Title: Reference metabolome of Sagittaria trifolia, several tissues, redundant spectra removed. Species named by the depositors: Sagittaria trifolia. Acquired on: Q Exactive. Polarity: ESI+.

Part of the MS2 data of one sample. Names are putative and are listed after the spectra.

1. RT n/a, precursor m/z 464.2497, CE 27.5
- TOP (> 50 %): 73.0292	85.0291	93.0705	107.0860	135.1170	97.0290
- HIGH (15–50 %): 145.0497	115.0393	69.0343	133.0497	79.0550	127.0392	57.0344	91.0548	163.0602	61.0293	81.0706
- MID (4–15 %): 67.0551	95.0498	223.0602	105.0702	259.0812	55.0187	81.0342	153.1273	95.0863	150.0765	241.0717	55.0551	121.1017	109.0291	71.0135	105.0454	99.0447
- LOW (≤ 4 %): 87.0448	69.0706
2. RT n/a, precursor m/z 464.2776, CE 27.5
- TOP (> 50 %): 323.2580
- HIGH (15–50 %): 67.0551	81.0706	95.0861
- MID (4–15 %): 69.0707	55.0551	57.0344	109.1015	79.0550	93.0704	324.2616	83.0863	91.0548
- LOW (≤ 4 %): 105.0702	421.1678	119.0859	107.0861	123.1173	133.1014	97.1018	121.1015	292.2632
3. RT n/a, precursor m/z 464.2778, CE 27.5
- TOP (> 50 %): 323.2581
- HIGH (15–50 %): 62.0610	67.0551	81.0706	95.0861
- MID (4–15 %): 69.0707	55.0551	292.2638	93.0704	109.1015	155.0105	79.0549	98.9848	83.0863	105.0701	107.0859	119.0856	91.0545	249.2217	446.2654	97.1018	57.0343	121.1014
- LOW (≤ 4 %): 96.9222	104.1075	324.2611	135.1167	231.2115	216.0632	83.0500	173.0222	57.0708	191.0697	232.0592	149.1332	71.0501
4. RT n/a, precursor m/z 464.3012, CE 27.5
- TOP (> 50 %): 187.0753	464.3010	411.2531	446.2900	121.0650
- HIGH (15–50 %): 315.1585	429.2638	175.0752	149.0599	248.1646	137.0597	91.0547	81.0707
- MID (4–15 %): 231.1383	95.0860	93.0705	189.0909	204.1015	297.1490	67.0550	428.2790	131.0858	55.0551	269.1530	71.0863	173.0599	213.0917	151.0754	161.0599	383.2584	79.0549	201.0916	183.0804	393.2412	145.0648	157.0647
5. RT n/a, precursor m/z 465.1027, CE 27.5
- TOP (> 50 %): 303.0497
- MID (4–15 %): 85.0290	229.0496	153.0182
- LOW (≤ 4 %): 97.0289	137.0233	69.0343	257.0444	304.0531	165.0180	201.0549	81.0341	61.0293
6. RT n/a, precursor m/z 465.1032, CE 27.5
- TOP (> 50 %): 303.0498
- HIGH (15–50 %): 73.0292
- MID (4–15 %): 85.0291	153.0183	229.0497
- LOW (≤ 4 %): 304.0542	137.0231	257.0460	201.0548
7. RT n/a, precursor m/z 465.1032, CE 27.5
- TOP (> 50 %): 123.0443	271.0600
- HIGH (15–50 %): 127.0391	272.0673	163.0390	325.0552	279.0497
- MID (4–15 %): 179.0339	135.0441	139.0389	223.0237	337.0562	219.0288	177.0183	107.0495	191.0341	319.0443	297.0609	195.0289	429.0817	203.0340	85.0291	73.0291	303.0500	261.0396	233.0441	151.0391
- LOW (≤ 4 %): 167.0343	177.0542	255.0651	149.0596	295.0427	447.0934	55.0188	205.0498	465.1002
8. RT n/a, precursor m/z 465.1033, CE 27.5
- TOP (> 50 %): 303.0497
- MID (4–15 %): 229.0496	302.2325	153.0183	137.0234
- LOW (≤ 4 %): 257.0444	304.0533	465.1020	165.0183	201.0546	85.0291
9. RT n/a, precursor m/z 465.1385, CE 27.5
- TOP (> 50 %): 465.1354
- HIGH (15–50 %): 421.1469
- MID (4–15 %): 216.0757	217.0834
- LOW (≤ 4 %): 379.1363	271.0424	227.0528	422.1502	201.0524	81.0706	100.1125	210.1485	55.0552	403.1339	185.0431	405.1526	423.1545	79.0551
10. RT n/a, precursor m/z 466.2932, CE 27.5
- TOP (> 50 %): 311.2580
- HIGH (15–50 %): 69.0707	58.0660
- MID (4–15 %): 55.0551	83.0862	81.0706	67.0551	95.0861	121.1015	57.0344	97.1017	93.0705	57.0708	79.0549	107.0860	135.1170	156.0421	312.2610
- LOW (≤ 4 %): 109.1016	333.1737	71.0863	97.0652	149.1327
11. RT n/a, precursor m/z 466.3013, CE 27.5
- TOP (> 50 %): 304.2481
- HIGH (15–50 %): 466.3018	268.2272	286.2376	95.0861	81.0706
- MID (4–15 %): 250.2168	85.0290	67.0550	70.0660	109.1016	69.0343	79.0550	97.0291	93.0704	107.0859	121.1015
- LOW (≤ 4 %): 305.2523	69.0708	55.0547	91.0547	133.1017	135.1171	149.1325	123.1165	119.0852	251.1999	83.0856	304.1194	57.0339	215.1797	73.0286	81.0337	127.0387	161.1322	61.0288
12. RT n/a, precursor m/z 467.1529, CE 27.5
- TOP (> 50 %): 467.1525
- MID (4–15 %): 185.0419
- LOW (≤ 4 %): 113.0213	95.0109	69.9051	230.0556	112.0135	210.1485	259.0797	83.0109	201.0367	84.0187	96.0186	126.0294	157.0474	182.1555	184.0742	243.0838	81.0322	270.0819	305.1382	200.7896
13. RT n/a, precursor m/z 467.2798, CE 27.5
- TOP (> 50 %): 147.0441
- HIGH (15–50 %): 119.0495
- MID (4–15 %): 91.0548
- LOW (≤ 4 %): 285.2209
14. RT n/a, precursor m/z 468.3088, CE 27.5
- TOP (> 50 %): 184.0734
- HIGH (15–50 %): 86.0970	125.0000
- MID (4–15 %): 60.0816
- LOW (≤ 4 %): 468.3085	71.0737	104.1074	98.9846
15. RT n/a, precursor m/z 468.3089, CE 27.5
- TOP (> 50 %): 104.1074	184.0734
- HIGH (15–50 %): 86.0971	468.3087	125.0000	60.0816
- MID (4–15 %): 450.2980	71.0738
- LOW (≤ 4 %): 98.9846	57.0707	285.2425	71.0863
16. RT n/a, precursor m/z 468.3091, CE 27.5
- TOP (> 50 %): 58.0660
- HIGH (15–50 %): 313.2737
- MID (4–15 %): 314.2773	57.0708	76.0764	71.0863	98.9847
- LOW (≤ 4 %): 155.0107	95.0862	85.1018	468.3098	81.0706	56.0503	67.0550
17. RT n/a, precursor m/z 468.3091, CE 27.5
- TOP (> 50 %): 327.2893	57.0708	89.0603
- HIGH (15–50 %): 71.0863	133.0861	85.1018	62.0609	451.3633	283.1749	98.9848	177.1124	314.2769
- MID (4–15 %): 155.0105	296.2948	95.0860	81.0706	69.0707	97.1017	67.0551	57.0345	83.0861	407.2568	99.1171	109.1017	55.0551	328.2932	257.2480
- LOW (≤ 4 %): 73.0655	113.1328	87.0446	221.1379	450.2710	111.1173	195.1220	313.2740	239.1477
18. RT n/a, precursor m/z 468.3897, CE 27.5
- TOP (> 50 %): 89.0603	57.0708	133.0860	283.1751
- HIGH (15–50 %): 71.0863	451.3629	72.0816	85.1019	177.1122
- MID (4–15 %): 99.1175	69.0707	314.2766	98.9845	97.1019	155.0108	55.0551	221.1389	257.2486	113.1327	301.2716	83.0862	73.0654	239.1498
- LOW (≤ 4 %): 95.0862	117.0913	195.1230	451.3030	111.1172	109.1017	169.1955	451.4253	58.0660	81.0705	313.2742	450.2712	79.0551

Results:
1 (464.2497): C21H38NO10+; most likely C21H34O10 as [M+NH4]+. No structure assigned. Likely class: Prenol lipids.
Annotated peaks: m/z 259.0812 C11H15O7+; m/z 241.0717 C11H13O6+; m/z 223.0602 C11H11O5+; m/z 163.0602 C6H11O5+; m/z 153.1273 C10H17O+; m/z 150.0765 C5H12NO4+; m/z 145.0497 C6H9O4+; m/z 135.1170 C10H15+; m/z 133.0497 C5H9O4+; m/z 127.0392 C6H7O3+; m/z 121.1017 C9H13+; m/z 115.0393 C5H7O3+; m/z 109.0291 C6H5O2+; m/z 107.0860 C8H11+; m/z 105.0702 C8H9+; m/z 99.0447 C5H7O2+; m/z 97.0290 C5H5O2+; m/z 95.0863 C7H11+; m/z 95.0498 C6H7O+; m/z 93.0705 C7H9+; m/z 91.0548 C7H7+; m/z 85.0291 C4H5O2+; m/z 81.0706 C6H9+; m/z 81.0342 C5H5O+; m/z 79.0550 C6H7+; m/z 73.0292 C3H5O2+; m/z 71.0135 C3H3O2+; m/z 69.0343 C4H5O+; m/z 67.0551 C5H7+; m/z 61.0293 C2H5O2+; m/z 57.0344 C3H5O+; m/z 55.0551 C4H7+; m/z 55.0187 C3H3O+
Structure candidates for C21H34O10 [M+NH4]+, most likely first: 15% CC1(C)C2CC=C(COC3OC(COC4OCC(O)C(O)C4O)C(O)C(O)C3O)C1C2; 9% CC1(C)C2CC=C(COC3OC(COC4OC(CO)C(O)C4O)C(O)C(O)C3O)C1C2; 6% C=C(C)C1CC=C(COC2OC(COC3OCC(O)C(O)C3O)C(O)C(O)C2O)CC1 (in silico); 3% C=C1C(OC2OC(COC3OCC(O)C(O)C3O)C(O)C(O)C2O)CC2CC1C2(C)C; 67% something else
2 (464.2776): LPE 17:2, C22H42NO7P, [M+H]+; lysophosphatidylethanolamine by its class-specific fragments.
Annotated peaks: m/z 323.2580 C20H35O3+; m/z 109.1015 C8H13+; m/z 95.0861 C7H11+; m/z 93.0704 C7H9+; m/z 91.0548 C7H7+; m/z 83.0863 C6H11+; m/z 81.0706 C6H9+; m/z 79.0550 C6H7+; m/z 69.0707 C5H9+; m/z 67.0551 C5H7+; m/z 57.0344 C3H5O+; m/z 55.0551 C4H7+
3 (464.2778): lysophosphatidylethanolamine; LPE 17:2; C22H42NO7P; [M+H]+.
Annotated peaks: m/z 323.2581 C20H35O3+; m/z 292.2638 C19H34NO+; m/z 249.2217 C17H29O+; m/z 155.0105 C3H8O5P+; m/z 121.1014 C9H13+; m/z 119.0856 C9H11+; m/z 109.1015 C8H13+; m/z 107.0859 C8H11+; m/z 105.0701 C8H9+; m/z 98.9848 H4O4P+; m/z 97.1018 C7H13+; m/z 95.0861 C7H11+; m/z 93.0704 C7H9+; m/z 91.0545 C7H7+; m/z 83.0863 C6H11+; m/z 81.0706 C6H9+; m/z 79.0549 C6H7+; m/z 69.0707 C5H9+; m/z 67.0551 C5H7+; m/z 62.0610 C2H8NO+; m/z 57.0343 C3H5O+; m/z 55.0551 C4H7+
4 (464.3012): Ion formula C26H42NO6+; adduct and structure open. Confidence 1.00.
Annotated peaks: m/z 464.3010 C26H42NO6+ precursor; m/z 446.2900 C26H40NO5+; m/z 429.2638 C26H37O5+; m/z 428.2790 C26H38NO4+; m/z 411.2531 C26H35O4+; m/z 383.2584 C25H35O3+; m/z 248.1646 C15H22NO2+; m/z 231.1383 C15H19O2+; m/z 213.0917 C14H13O2+; m/z 204.1015 C12H14NO2+; m/z 201.0916 C13H13O2+; m/z 189.0909 C12H13O2+; m/z 187.0753 C12H11O2+; m/z 183.0804 C13H11O+; m/z 175.0752 C11H11O2+; m/z 173.0599 C11H9O2+; m/z 161.0599 C10H9O2+; m/z 157.0647 C11H9O+; m/z 151.0754 C9H11O2+; m/z 149.0599 C9H9O2+; m/z 145.0648 C10H9O+; m/z 137.0597 C8H9O2+; m/z 131.0858 C10H11+; m/z 121.0650 C8H9O+; m/z 95.0860 C7H11+; m/z 93.0705 C7H9+; m/z 91.0547 C7H7+; m/z 81.0707 C6H9+; m/z 79.0549 C6H7+; m/z 71.0863 C5H11+; m/z 67.0550 C5H7+; m/z 55.0551 C4H7+
5 (465.1027): C21H20O12, seen as [M+H]+. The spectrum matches Hyperoside, O=c1c(OC2OC(CO)C(O)C(O)C2O)c(-c2ccc(O)c(O)c2)oc2cc(O)cc(O)c12 (MSI level 2). The isomer Isoquercitroside (O=c1c(OC2OC(C(O)CO)C(O)C2O)c(-c2ccc(O)c(O)c2)oc2cc(O)cc(O)c12) fits about as well.
Annotated peaks: m/z 303.0497 C15H11O7+; m/z 257.0444 C14H9O5+; m/z 229.0496 C13H9O4+; m/z 201.0549 C12H9O3+; m/z 165.0180 C8H5O4+; m/z 153.0182 C7H5O4+; m/z 137.0233 C7H5O3+; m/z 97.0289 C5H5O2+; m/z 85.0290 C4H5O2+; m/z 81.0341 C5H5O+; m/z 69.0343 C4H5O+; m/z 61.0293 C2H5O2+
6 (465.1032): [M+H]+ of Hyperoside (C21H20O12); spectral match. O=c1c(OC2OC(CO)C(O)C(O)C2O)c(-c2ccc(O)c(O)c2)oc2cc(O)cc(O)c12 Alternative with the same formula: Isoquercitroside (O=c1c(OC2OC(C(O)CO)C(O)C2O)c(-c2ccc(O)c(O)c2)oc2cc(O)cc(O)c12).
Annotated peaks: m/z 303.0498 C15H11O7+; m/z 229.0497 C13H9O4+; m/z 201.0548 C12H9O3+; m/z 153.0183 C7H5O4+; m/z 137.0231 C7H5O3+; m/z 85.0291 C4H5O2+
7 (465.1032): Ion formula C21H21O12+; adduct and structure open.
Annotated peaks: m/z 465.1002 C21H21O12+ precursor; m/z 429.0817 C21H17O10+; m/z 337.0562 C15H13O9+; m/z 325.0552 C14H13O9+; m/z 319.0443 C15H11O8+; m/z 303.0500 C15H11O7+; m/z 297.0609 C13H13O8+; m/z 279.0497 C13H11O7+; m/z 271.0600 C15H11O5+; m/z 261.0396 C13H9O6+; m/z 233.0441 C12H9O5+; m/z 223.0237 C10H7O6+; m/z 219.0288 C11H7O5+; m/z 203.0340 C11H7O4+; m/z 195.0289 C9H7O5+; m/z 191.0341 C10H7O4+; m/z 179.0339 C9H7O4+; m/z 177.0183 C9H5O4+; m/z 163.0390 C9H7O3+; m/z 151.0391 C8H7O3+; m/z 139.0389 C7H7O3+; m/z 135.0441 C8H7O2+; m/z 127.0391 C6H7O3+; m/z 123.0443 C7H7O2+; m/z 107.0495 C7H7O+; m/z 85.0291 C4H5O2+; m/z 73.0291 C3H5O2+
8 (465.1033): Ion formula C21H21O12+; adduct and structure open. Confidence 1.00.
Annotated peaks: m/z 465.1020 C21H21O12+ precursor; m/z 303.0497 C15H11O7+; m/z 229.0496 C13H9O4+; m/z 153.0183 C7H5O4+; m/z 137.0234 C7H5O3+
9 (465.1385): C20H26NaO11+; most likely C20H26O11 as [M+Na]+. No structure assigned.
Annotated peaks: m/z 465.1354 C20H26NaO11+ precursor; m/z 421.1469 C19H26NaO9+; m/z 379.1363 C17H24NaO8+; m/z 271.0424 C9H12NaO8+; m/z 227.0528 C8H12NaO6+; m/z 217.0834 C11H14NaO3+; m/z 216.0757 C11H13NaO3+•; m/z 201.0524 C10H10NaO3+; m/z 81.0706 C6H9+
Structure candidates for C20H26O11 [M+Na]+, most likely first: 18% CC=Cc1cc(OC)c(OC2OC(COC(=O)CC(=O)O)C(O)C(O)C2O)c(OC)c1 (in silico); 82% something else
10 (466.2932): Lipid LPE 17:1 (C22H44NO7P, [M+H]+); chains and positions are not fixed.
Annotated peaks: m/z 311.2580 C19H35O3+; m/z 156.0421 C3H11NO4P+; m/z 135.1170 C10H15+; m/z 121.1015 C9H13+; m/z 107.0860 C8H11+; m/z 97.1017 C7H13+; m/z 95.0861 C7H11+; m/z 93.0705 C7H9+; m/z 83.0862 C6H11+; m/z 81.0706 C6H9+; m/z 79.0549 C6H7+; m/z 69.0707 C5H9+; m/z 67.0551 C5H7+; m/z 58.0660 C3H8N+; m/z 57.0708 C4H9+; m/z 57.0344 C3H5O+; m/z 55.0551 C4H7+
11 (466.3013): Ion formula C22H44NO9+; adduct and structure open. Likely class: Fatty Acyls. Confidence 0.90.
Annotated peaks: m/z 466.3018 C22H44NO9+ precursor; m/z 304.2481 C16H34NO4+; m/z 286.2376 C16H32NO3+; m/z 268.2272 C16H30NO2+; m/z 250.2168 C16H28NO+; m/z 121.1015 C9H13+; m/z 109.1016 C8H13+; m/z 107.0859 C8H11+; m/z 97.0291 C5H5O2+; m/z 95.0861 C7H11+; m/z 93.0704 C7H9+; m/z 85.0290 C4H5O2+; m/z 81.0706 C6H9+; m/z 79.0550 C6H7+; m/z 70.0660 C4H8N+; m/z 69.0343 C4H5O+; m/z 67.0550 C5H7+
12 (467.1529): C20H28NaO11+; most likely C20H28O11 as [M+Na]+. No structure assigned.
Annotated peaks: m/z 467.1525 C20H28NaO11+ precursor; m/z 305.1382 C17H21O5+; m/z 259.0797 C9H16NaO7+; m/z 243.0838 C9H16NaO6+; m/z 230.0556 C11H11NaO4+•; m/z 201.0367 C6H10NaO6+; m/z 185.0419 C6H10NaO5+; m/z 184.0742 C9H12O4+•; m/z 157.0474 C5H10NaO4+; m/z 113.0213 C3H6NaO3+; m/z 95.0109 C3H4NaO2+; m/z 83.0109 C2H4NaO2+
Structure candidates for C20H28O11 [M+Na]+, most likely first: 11% COC(=O)C=Cc1ccc(OC(CO)COC2OC(CO)C(O)C(O)C2O)c(OC)c1 (in silico); 89% something else
13 (467.2798): Tentative composition C29H39O5+. Confidence 0.87.
Annotated peaks: m/z 147.0441 C9H7O2+; m/z 119.0495 C8H7O+; m/z 91.0548 C7H7+
14 (468.3088): Lipid: LPC 14:0 (C22H46NO7P, [M+H]+).
Annotated peaks: m/z 468.3085 C22H47NO7P+ precursor; m/z 184.0734 C5H15NO4P+; m/z 125.0000 C2H6O4P+; m/z 86.0970 C5H12N+; m/z 60.0816 C3H10N+
15 (468.3089): Fragments are those of a lysophosphatidylcholine. Mass fits LPC 14:0, C22H46NO7P, as [M+H]+. The spectrum gives chain length, not branching or attachment site.
Annotated peaks: m/z 468.3087 C22H47NO7P+ precursor; m/z 450.2980 C22H45NO6P+; m/z 184.0734 C5H15NO4P+; m/z 125.0000 C2H6O4P+; m/z 104.1074 C5H14NO+; m/z 86.0971 C5H12N+; m/z 60.0816 C3H10N+
16 (468.3091): Ion formula C22H47NO7P+; adduct and structure open. Likely class: Glycerophospholipids. Confidence 0.97.
Annotated peaks: m/z 468.3098 C22H47NO7P+ precursor; m/z 313.2737 C19H37O3+; m/z 98.9847 H4O4P+; m/z 76.0764 C3H10NO+; m/z 71.0863 C5H11+; m/z 58.0660 C3H8N+; m/z 57.0708 C4H9+
17 (468.3091): Fragments are those of a lysophosphatidylethanolamine. Mass fits LPE 17:0, C22H46NO7P, as [M+H]+.
Annotated peaks: m/z 407.2568 C20H40O6P+; m/z 327.2893 C20H39O3+; m/z 296.2948 C19H38NO+; m/z 257.2480 C16H33O2+; m/z 177.1124 C8H17O4+; m/z 155.0105 C3H8O5P+; m/z 133.0861 C6H13O3+; m/z 109.1017 C8H13+; m/z 99.1171 C7H15+; m/z 98.9848 H4O4P+; m/z 97.1017 C7H13+; m/z 95.0860 C7H11+; m/z 89.0603 C4H9O2+; m/z 85.1018 C6H13+; m/z 83.0861 C6H11+; m/z 81.0706 C6H9+; m/z 71.0863 C5H11+; m/z 69.0707 C5H9+; m/z 67.0551 C5H7+; m/z 62.0609 C2H8NO+; m/z 57.0708 C4H9+; m/z 57.0345 C3H5O+; m/z 55.0551 C4H7+
18 (468.3897): Ion formula C24H54NO7+; adduct and structure open. Confidence 1.00.
Annotated peaks: m/z 451.3629 C24H51O7+; m/z 283.1751 C12H27O7+; m/z 257.2486 C16H33O2+; m/z 239.1498 C10H23O6+; m/z 113.1327 C8H17+; m/z 99.1175 C7H15+; m/z 97.1019 C7H13+; m/z 85.1019 C6H13+; m/z 83.0862 C6H11+; m/z 73.0654 C4H9O+; m/z 71.0863 C5H11+; m/z 69.0707 C5H9+; m/z 57.0708 C4H9+; m/z 55.0551 C4H7+
